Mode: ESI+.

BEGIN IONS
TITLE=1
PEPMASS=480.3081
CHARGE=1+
55.0551 13 C4H7+
57.0344 8 C3H5O+
57.0707 6 C4H9+
67.0550 11 C5H7+
69.0706 20 C5H9+
81.0705 12 C6H9+
83.0861 14 C6H11+
93.0704 7 C7H9+
95.0860 13 C7H11+
339.2891 100 C21H39O3+
END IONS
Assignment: Lipid: LPE 18:1 (C23H46NO7P, [M+H]+). Double-bond position and branching are not determined. CE 27.5.

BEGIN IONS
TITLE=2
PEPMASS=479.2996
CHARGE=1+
67.0550 96 C5H7+
69.0342 75 C4H5O+
79.0549 68 C6H7+
81.0705 100 C6H9+
91.0548 61 C7H7+
93.0703 84 C7H9+
95.0860 71 C7H11+
105.0703 62 C8H9+
461.2885 48
479.2998 72 C27H43O7+ precursor
END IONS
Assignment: Ion formula C27H43O7+; adduct and structure open. (p = 0.93). CE 27.5.

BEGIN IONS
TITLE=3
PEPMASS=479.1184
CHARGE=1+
61.0292 7
85.0290 6 C4H5O2+
91.0395 4
97.0288 3 C5H5O2+
153.0181 7 C7H5O4+
229.0496 3 C13H9O4+
274.0472 4
285.0391 4 C15H9O6+
302.0420 13 C15H10O7+•
317.0654 100 C16H13O7+
END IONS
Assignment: Isorhamnetin-3-O-glucoside, C22H22O12, [M+H]+, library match (level 2). SMILES COc1cc(-c2oc3cc(O)cc(O)c3c(=O)c2OC2OC(CO)C(O)C(O)C2O)ccc1O No standard was run, so an isomer is possible. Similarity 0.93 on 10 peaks. CE 27.5.

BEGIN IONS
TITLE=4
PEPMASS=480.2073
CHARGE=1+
69.0342 32 C4H5O+
73.0291 43 C3H5O2+
85.0290 63 C4H5O2+
97.0289 43 C5H5O2+
105.0337 24 C7H5O+
121.0649 59 C8H9O+
145.0496 24 C6H9O4+
151.0753 100 C9H11O2+
317.0655 36
318.0688 92
END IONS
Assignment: Ion C20H34NO12+, likely [M+NH4]+ of C20H30O12; structure open. (p = 1.00). CE 27.5.
Structure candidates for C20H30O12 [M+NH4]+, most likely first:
  COc1cc(CCO)ccc1OC1OC(COC2OCC(O)C(O)C2O)C(O)C(O)C1O (in silico) (0.08)
  COc1ccc(CCOC2OC(COC3OCC(O)C(O)C3O)C(O)C(O)C2O)cc1O (in silico) (0.04)
  something else (0.88)

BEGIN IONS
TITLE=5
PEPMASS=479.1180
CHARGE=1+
69.0343 4 C4H5O+
85.0290 10 C4H5O2+
97.0289 3 C5H5O2+
153.0181 7 C7H5O4+
229.0494 3 C13H9O4+
257.0443 3 C14H9O5+
274.0466 4
285.0389 5 C15H9O6+
302.0417 14 C15H10O7+•
317.0653 100 C16H13O7+
END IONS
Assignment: [M+H]+, C22H22O12, COc1cc(-c2oc3cc(O)cc(O)c3c(=O)c2OC2OC(CO)C(O)C(O)C2O)ccc1O, Isorhamnetin-3-O-glucoside [level 2] Regioisomers cannot be ruled out by MS2. CE 27.5.

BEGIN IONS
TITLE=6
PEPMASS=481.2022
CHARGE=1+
85.0289 100 C4H5O2+
97.0289 34 C5H5O2+
127.0391 27 C6H7O3+
136.0757 22 C8H10NO+
140.0705 64 C7H10NO2+
145.0495 38 C6H9O4+
164.0707 24 C9H10NO2+
178.0861 18 C10H12NO2+
182.0812 90 C9H12NO3+
206.0812 55 C11H12NO3+
END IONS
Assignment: Ion C19H33N2O12+, likely [M+NH4]+ of C19H29NO12; structure open. (p = 0.95). CE 27.5.

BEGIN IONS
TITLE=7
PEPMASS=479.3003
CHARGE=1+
67.0550 100 C5H7+
69.0343 62 C4H5O+
79.0549 63 C6H7+
81.0705 97 C6H9+
91.0548 67 C7H7+
93.0704 81 C7H9+
95.0860 70 C7H11+
105.0702 68 C8H9+
107.0858 52 C8H11+
479.3002 69 C27H43O7+ precursor
END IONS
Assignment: Ion formula C27H43O7+; adduct and structure open. (p = 0.93). CE 27.5.

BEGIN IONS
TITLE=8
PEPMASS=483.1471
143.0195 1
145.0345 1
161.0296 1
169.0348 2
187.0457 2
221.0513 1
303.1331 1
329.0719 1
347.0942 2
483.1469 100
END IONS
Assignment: Not annotated. CE 27.5.

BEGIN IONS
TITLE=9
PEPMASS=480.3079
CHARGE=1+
60.0816 17 C3H10N+
71.0736 6
86.0970 49 C5H12N+
104.1073 100 C5H14NO+
124.9999 27 C2H6O4P+
163.0386 5 C9H7O3+
184.0732 99 C5H15NO4P+
207.0646 5 C11H11O4+
462.2985 8 C23H45NO6P+ loss of H2O
480.3079 27 C23H47NO7P+ precursor
END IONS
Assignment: LPC 15:1, C23H46NO7P, [M+H]+; lysophosphatidylcholine by its class-specific fragments. Double-bond position and branching are not determined. CE 27.5.

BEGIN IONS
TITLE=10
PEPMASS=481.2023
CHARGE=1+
85.0290 98 C4H5O2+
97.0288 37 C5H5O2+
127.0391 26 C6H7O3+
140.0705 66 C7H10NO2+
145.0494 41 C6H9O4+
163.0600 18 C6H11O5+
164.0707 18 C9H10NO2+
182.0811 100 C9H12NO3+
206.0810 52 C11H12NO3+
302.1227 18
END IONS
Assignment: Ion C19H33N2O12+, likely [M+NH4]+ of C19H29NO12; structure open. (p = 0.96). CE 27.5.

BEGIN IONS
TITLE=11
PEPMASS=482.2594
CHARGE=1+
69.0342 23 C4H5O+
73.0291 50 C3H5O2+
85.0290 55 C4H5O2+
93.0704 78 C7H9+
97.0288 38 C5H5O2+
107.0859 100 C8H11+
115.0392 19 C5H7O3+
133.0496 28 C5H9O4+
135.1169 81 C10H15+
145.0494 25 C6H9O4+
END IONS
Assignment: Ion C21H40NO11+, likely [M+NH4]+ of C21H36O11; structure open. (p = 0.99). CE 27.5.

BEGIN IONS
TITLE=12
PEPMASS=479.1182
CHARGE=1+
69.0343 3
81.0705 3
85.0290 6 C4H5O2+
120.0808 3
228.0415 3
274.0472 7
301.0343 12 C15H9O7+
302.0418 56 C15H10O7+•
317.0653 100 C16H13O7+
479.1175 21 C22H23O12+ precursor
END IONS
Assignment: Ion formula C22H23O12+; adduct and structure open. Likely class: Flavonoids. (p = 1.00). CE 27.5.

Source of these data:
Source given for the study: Opuntia dillenii
Instrument: Q Exactive
Dataset: Reference metabolome of Opuntia dillenii, several tissues, redundant spectra removed
